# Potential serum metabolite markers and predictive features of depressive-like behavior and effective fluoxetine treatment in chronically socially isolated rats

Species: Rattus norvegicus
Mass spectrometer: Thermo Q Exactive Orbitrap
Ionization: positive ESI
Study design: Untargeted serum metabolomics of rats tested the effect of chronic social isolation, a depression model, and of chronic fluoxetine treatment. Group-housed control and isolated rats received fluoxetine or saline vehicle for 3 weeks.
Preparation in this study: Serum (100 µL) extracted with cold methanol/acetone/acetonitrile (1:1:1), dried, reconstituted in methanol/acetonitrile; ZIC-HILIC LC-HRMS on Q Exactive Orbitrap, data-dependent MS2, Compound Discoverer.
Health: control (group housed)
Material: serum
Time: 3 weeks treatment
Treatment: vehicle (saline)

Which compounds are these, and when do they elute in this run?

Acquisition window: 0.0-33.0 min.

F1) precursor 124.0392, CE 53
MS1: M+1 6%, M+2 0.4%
strong (>30%): 80.0498 [C5H6N+ loss of CO2] 96.0447 [C5H6NO+ loss of CO] 124.0398 [C6H6NO2+ (precursor)]
medium (5-30%): 53.0391 [C4H5+ loss of C2HNO2]
weak (<5%): 68.0498 [C4H6N+ loss of C2O2] 78.0341 [C5H4N+ loss of CH2O2] 79.0419 81.0531
ID: nicotinic acid, C6H5NO2, [M+H]+, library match (level 2). SMILES OC(=O)c1cccnc1 The spectrum does not separate it from Isonicotinic acid (O=C(O)c1ccncc1). RT 1.52 min.

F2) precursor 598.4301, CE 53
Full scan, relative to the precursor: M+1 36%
strong (>30%): 57.0704 [C4H9+] 91.9512 405.3728 [C27H49O2+] 545.3860 [C33H53O6+ loss of 2 H2O + NH3]
medium (5-30%): 65.0389 [C5H5+] 71.0859 [C5H11+] 84.8948 85.0290 [C4H5O2+] 85.1017 [C6H13+] 109.1141 111.0447 [C6H7O2+] 225.2376 244.0494 488.1325 581.4099
ID: Ion C33H60NO8+, likely [M+NH4]+ of C33H56O8; structure open. RT 2.73 min.
Structure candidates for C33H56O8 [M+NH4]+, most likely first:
- CCCCCCCCCCCCCCCCCCCCCc1cc(O)cc(OC2OC(C(=O)O)C(O)C(O)C2O)c1 (in silico): 18%
- not listed: 82%

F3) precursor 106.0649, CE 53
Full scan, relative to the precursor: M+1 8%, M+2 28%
strong (>30%): 106.0656 [C7H8N+ (precursor)]
medium (5-30%): 79.0546 [C6H7+ loss of HCN] 95.0493
weak (<5%): 53.0390 [C4H5+ loss of C3H3N] 65.0389 [C5H5+ loss of C2H3N] 67.0421 73.0790 77.0389 [C6H5+ loss of CH3N] 80.0501 [C5H6N+ loss of C2H2] 91.9529 95.0771 96.0449
ID: Ion formula C7H8N+; adduct and structure open. May be an in-source fragment. RT 1.36 min.

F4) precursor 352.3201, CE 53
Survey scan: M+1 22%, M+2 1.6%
strong (>30%): 55.0548 [C4H7+] 67.0546 [C5H7+] 69.0702 [C5H9+] 79.0545 [C6H7+] 81.0702 [C6H9+] 91.0546 [C7H7+] 95.0860 [C7H11+] 335.2964 [C22H39O2+ loss of NH3] 352.3221 [C22H42NO2+ (precursor)]
medium (5-30%): 53.0390 [C4H5+] 55.0184 [C3H3O+] 57.0704 [C4H9+] 65.0389 [C5H5+] 71.0858 [C5H11+] 83.0858 [C6H11+] 91.9514 93.0701 [C7H9+] 95.0495 [C6H7O+] 97.0653 [C6H9O+] 107.0861 [C8H11+] 109.1014 [C8H13+] 119.0858 [C9H11+]
ID: Ion formula C22H42NO2+; adduct and structure open. RT 0.96 min.

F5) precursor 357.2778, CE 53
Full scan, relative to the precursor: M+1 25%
strong (>30%): 55.0547 [C4H7+] 67.0546 [C5H7+] 79.0546 [C6H7+] 81.0701 [C6H9+] 91.0547 [C7H7+] 93.0704 [C7H9+] 95.0860 [C7H11+] 105.0703 [C8H9+] 357.2801 [C24H37O2+ (precursor)]
medium (5-30%): 53.0388 [C4H5+] 60.0029 95.0495 [C6H7O+] 104.1209 107.0859 [C8H11+] 117.0703 [C9H9+] 119.0862 [C9H11+] 131.0861 [C10H11+] 133.1016 [C10H13+] 135.1172 [C10H15+] 234.7564
ID: Tentative composition C24H37O2+. RT 1.36 min.

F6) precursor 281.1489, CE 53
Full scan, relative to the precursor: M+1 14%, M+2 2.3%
strong (>30%): 84.0810 [C5H10N+] 94.0655 [C6H8N+] 148.1124 [C10H14N+]
medium (5-30%): 65.0391 [C5H5+] 67.0547 [C5H7+] 82.0655 [C5H8N+] 91.0546 [C7H7+] 120.0814 [C8H10N+] 123.0497 132.0816 [C9H10N+] 253.1557 [C13H21N2O3+ loss of CO]
ID: Ion C14H21N2O4+; neutral C14H20N2O4, RDBE 6; structure open. RT 2.51 min.

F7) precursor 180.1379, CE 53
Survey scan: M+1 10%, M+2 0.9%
strong (>30%): 82.0655 [C5H8N+ loss of C6H10O] 124.0763 [C7H10NO+ loss of C4H8] 180.1390 [C11H18NO+ (precursor)]
medium (5-30%): 55.0548 [C4H7+] 81.0577 83.0494 [C5H7O+ loss of C6H11N] 91.0544 [C7H7+ loss of C4H11NO] 95.0497 [C6H7O+ loss of C5H11N]
weak (<5%): 53.0390 [C4H5+] 58.0656 [C3H8N+] 65.0389 [C5H5+] 67.0547 [C5H7+] 79.0545 [C6H7+] 80.0501 [C5H6N+] 94.0658 [C6H8N+ loss of C5H10O] 96.0813 [C6H10N+ loss of C5H8O] 105.1279 121.1013 [C9H13+ loss of C2H5NO] 122.0975 [C8H12N+ loss of C3H6O] 132.8547 139.1120 [C9H15O+ loss of C2H3N] 157.1218
ID: Ion formula C11H18NO+; adduct and structure open. RT 1.01 min.

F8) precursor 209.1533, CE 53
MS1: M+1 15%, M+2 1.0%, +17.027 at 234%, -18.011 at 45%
strong (>30%): 55.0547 [C4H7+] 67.0546 [C5H7+] 79.0545 [C6H7+] 81.0702 [C6H9+] 91.0546 [C7H7+] 93.0703 [C7H9+] 95.0859 [C7H11+] 209.1542 [C13H21O2+ (precursor)]
medium (5-30%): 53.0391 [C4H5+] 55.0184 [C3H3O+] 65.0390 [C5H5+] 69.0702 [C5H9+] 83.0493 [C5H7O+] 83.0859 [C6H11+] 95.0495 [C6H7O+] 97.0653 [C6H9O+] 105.0703 [C8H9+] 107.0857 [C8H11+] 127.0129 131.0857 [C10H11+ loss of C3H10O2] 173.1334 [C13H17+ loss of 2 H2O] 191.1437 [C13H19O+ loss of H2O]
ID: Ion formula C13H21O2+; adduct and structure open. RT 0.95 min.

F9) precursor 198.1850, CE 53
strong (>30%): 72.0448 [C3H6NO+]
medium (5-30%): 51.9894 55.0183 [C3H3O+] 55.0547 [C4H7+] 67.0547 [C5H7+] 69.0703 [C5H9+] 79.0545 [C6H7+] 81.0701 [C6H9+] 83.0855 [C6H11+] 91.9509 96.9037 110.0973 [C7H12N+ loss of C5H12O] 114.9243 121.1123 128.1526 166.1338
ID: Ion formula C12H24NO+; adduct and structure open. RT 1.00 min.
Structure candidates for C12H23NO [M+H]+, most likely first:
- Azacyclotridecan-2-one, O=C1CCCCCCCCCCCN1: 8%
- not listed: 92%

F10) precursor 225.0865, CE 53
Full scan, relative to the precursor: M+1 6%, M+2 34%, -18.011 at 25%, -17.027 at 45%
strong (>30%): 65.0389 [C5H5+] 125.0159 126.0191 [C5H4NO3+ loss of C5H9NO] 148.0399 [C8H6NO2+ loss of C2H7NO2] 166.0505 [C8H8NO3+ loss of C2H5NO] 208.0620 [C10H10NO4+ loss of NH3]
medium (5-30%): 53.0028 [C3HO+] 67.0546 [C5H7+] 89.0387 [C7H5+] 90.0422 92.0499 [C6H6N+] 116.0581 117.0657 [C4H9N2O2+] 120.0448 [C7H6NO+] 129.0665 [C5H9N2O2+ loss of C5H4O2] 130.0735 138.0549 [C7H8NO2+ loss of C3H5NO2] 154.0730 158.1067 180.0663 [C9H10NO3+ loss of CH3NO] 184.0608 [C8H10NO4+ loss of C2H3N] 225.0887 [C10H13N2O4+ (precursor)]
ID: Tentative composition C10H13N2O4+. RT 2.88 min.

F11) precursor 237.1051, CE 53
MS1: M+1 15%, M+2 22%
strong (>30%): 79.0546 [C6H7+] 103.0546 [C8H7+] 105.0703 [C8H9+] 130.0656 [C9H8N+] 164.0534 [C9H10NS+ loss of C3H7NO] 237.1064 [C12H17N2OS+ (precursor)]
medium (5-30%): 53.0391 [C4H5+] 57.0339 [C3H5O+] 74.0604 [C3H8NO+] 91.0546 [C7H7+] 95.0495 [C6H7O+] 105.0451 [C6H5N2+] 107.0734 118.0657 [C8H8N+] 122.0969 [C8H12N+] 131.0735 [C9H9N+•] 148.0762 [C9H10NO+ loss of C3H7NS] 181.0800 [C9H13N2S+ loss of C3H4O]
weak (<5%): 55.0182 [C3H3O+] 65.0391 [C5H5+] 71.9905 [C2H2NS+] 106.0653 [C7H8N+]
ID: Ion C12H17N2OS+, likely [M+H]+ of C12H16N2OS; structure open. Class: Benzene and substituted derivatives. RT 1.01 min.

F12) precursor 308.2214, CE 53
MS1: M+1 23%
strong (>30%): 94.0654 [C6H8N+] 122.0606 [C7H8NO+] 136.0764 [C8H10NO+] 290.2115 [C18H28NO2+ loss of H2O] 308.2231 [C18H30NO3+ (precursor)]
medium (5-30%): 123.0681 [C7H9NO+•] 135.0682 [C8H9NO+•] 192.1391 [C12H18NO+] 262.2185 [C17H28NO+ loss of CH2O2]
ID: Ion C18H30NO3+, likely [M+H]+ of C18H29NO3; structure open. RT 2.62 min.
Structure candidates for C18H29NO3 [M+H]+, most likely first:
- 1-hydroxy-12-(5-hydroxy-6-methylpyridin-2-yl)dodecan-6-one, Cc1nc(CCCCCCC(=O)CCCCCO)ccc1O: 25%
- Cc1ccc(O)c(CCCCCCCCCCCC(=O)O)n1 (in silico): 5%
- not listed: 70%

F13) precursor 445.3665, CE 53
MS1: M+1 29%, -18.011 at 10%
strong (>30%): 55.0548 [C4H7+] 57.0704 [C4H9+] 67.0546 [C5H7+] 69.0703 [C5H9+] 79.0546 [C6H7+] 81.0703 [C6H9+] 91.0545 [C7H7+] 445.3697 [C29H49O3+ (precursor)]
medium (5-30%): 53.0392 [C4H5+] 55.0183 [C3H3O+] 83.0132 [C4H3O2+] 83.0858 [C6H11+] 91.9468 91.9530 93.0705 [C7H9+] 95.0497 [C6H7O+] 95.0859 [C7H11+] 105.0704 [C8H9+] 109.0657 [C7H9O+] 139.0753 [C8H11O2+] 165.0915 [C10H13O2+] 312.0784
ID: Ion formula C29H49O3+; adduct and structure open. RT 0.94 min.

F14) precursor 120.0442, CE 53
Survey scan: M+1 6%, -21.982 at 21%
strong (>30%): 65.0391 [C5H5+ loss of C2HNO] 92.0499 [C6H6N+ loss of CO] 120.0451 [C7H6NO+ (precursor)]
medium (5-30%): 69.0695 79.9254
ID: Ion C7H6NO+, likely [M+H]+ of C7H5NO; structure open. RT 1.36 min.
Structure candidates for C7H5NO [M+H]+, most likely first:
- 2-Hydroxybenzonitrile, N#Cc1ccccc1O: 24%
- Benzoxazole, c1ccc2ocnc2c1: 10%
- Anthranil, c1ccc2nocc2c1: 5%
- not listed: 61%

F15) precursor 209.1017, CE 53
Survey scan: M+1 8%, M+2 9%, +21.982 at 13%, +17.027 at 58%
strong (>30%): 59.0497 [C3H7O+] 65.0390 [C5H5+] 87.0444 [C4H7O2+] 89.0599 [C4H9O2+] 91.0546 [C7H7+] 92.0496 95.0495 [C6H7O+] 103.0394 [C4H7O3+] 120.0451 163.0974 [C7H15O4+ loss of CH2O2]
medium (5-30%): 67.0547 [C5H7+] 79.0544 [C6H7+] 144.0619
ID: Ion formula C8H17O6+; adduct and structure open. RT 1.53 min.

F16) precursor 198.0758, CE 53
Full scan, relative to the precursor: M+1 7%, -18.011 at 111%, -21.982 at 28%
strong (>30%): 79.0544 [C6H7+] 95.0494 [C6H7O+] 106.0653 [C7H8N+ loss of C2H4O4] 134.0609 [C8H8NO+ loss of CH2O2 + H2O] 152.0711 [C8H10NO2+ loss of CH2O2] 198.0769 [C9H12NO4+ (precursor)]
medium (5-30%): 53.0392 [C4H5+] 109.0287 [C6H5O2+ loss of C3H7NO2] 174.8514
ID: Ion C9H12NO4+, likely [M+H]+ of C9H11NO4; structure open. RT 2.40 min.
Structure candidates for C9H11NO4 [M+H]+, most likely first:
- dopa, NC(Cc1ccc(O)c(O)c1)C(=O)O: 7%
- 2-(4-hydroxy-3,5-dimethyl-6-oxo-1H-pyridin-2-yl)acetic acid, Cc1c(O)nc(CC(=O)O)c(C)c1O: 5%
- CC=C1C=C(C(=O)O)NC(C(=O)O)C1 (in silico): 4%
- not listed: 84%

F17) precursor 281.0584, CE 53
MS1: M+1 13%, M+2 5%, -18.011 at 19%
strong (>30%): 55.0184 [C3H3O+] 104.0499 [C7H6N+] 132.0452 [C8H6NO+] 141.0707 [C11H9+] 150.0556 [C8H8NO2+] 191.0286 [C9H7N2OS+ loss of C3H6O3] 263.0499 [C12H11N2O3S+ loss of H2O]
medium (5-30%): 109.9067 115.0543 [C9H7+] 137.1404 142.0783 [C11H10+•] 204.0662 [C11H10NO3+ loss of CH3NOS]
ID: Best formula C12H12N2O4S as [M+H]+; not identified further. RT 1.69 min.

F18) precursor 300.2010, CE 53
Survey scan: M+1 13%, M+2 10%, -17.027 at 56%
strong (>30%): 89.0600 [C4H9O2+] 283.1760 [C12H27O7+ loss of NH3]
medium (5-30%): 133.0865 [C6H13O3+] 158.0146 239.1506 [C10H23O6+ loss of C2H7NO]
weak (<5%): 53.0442 73.1072 97.9852 234.9636 254.9823
ID: Hexaethylene glycol, OCCOCCOCCOCCOCCOCCO or a close isomer (C12H26O7, [M+NH4]+). RT 1.53 min.
Structure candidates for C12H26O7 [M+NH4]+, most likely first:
- Hexaethylene glycol, OCCOCCOCCOCCOCCOCCO: 45%
- not listed: 55%

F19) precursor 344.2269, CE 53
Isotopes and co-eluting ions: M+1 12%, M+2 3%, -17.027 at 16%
strong (>30%): 89.0599 [C4H9O2+] 327.2018 [C14H31O8+ loss of NH3]
medium (5-30%): 79.8880 90.9800 91.9509 133.0863 [C6H13O3+] 272.0961 344.2268 [C14H34NO8+ (precursor)]
ID: heptaethylene glycol, OCCOCCOCCOCCOCCOCCOCCO or a close isomer (C14H30O8, [M+NH4]+). RT 1.07 min.
Structure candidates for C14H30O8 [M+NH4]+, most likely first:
- heptaethylene glycol, OCCOCCOCCOCCOCCOCCOCCO: 45%
- not listed: 55%
